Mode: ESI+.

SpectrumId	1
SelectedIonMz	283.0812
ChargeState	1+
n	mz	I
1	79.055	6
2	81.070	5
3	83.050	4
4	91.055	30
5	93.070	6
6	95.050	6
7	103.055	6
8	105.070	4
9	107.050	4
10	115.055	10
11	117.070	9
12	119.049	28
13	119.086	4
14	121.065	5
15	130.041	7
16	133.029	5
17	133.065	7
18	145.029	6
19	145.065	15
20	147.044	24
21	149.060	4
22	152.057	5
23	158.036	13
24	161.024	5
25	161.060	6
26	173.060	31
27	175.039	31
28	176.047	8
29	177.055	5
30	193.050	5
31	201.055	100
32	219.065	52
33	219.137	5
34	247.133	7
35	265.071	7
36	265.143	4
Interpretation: Likely formula C13H14O7 ([M+H]+, ion C13H15O7+). Collision energy 27.5.
Peaks:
79.055 C6H7+
81.070 C6H9+
83.050 C5H7O+
91.055 C7H7+
93.070 C7H9+
95.050 C6H7O+
103.055 C8H7+
105.070 C8H9+
115.055 C9H7+
117.070 C9H9+
119.049 C8H7O+
119.086 C9H11+
121.065 C8H9O+
133.029 C8H5O2+
133.065 C9H9O+
145.029 C9H5O2+
145.065 C10H9O+
147.044 C9H7O2+
149.060 C9H9O2+
158.036 C10H6O2+•
161.024 C9H5O3+
161.060 C10H9O2+
173.060 C11H9O2+
175.039 C10H7O3+
177.055 C10H9O3+
193.050 C10H9O4+
201.055 C12H9O3+
219.065 C12H11O4+
265.071 C13H13O6+

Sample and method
Species named by the depositors: Ginkgo biloba
MS platform: Q Exactive
Project: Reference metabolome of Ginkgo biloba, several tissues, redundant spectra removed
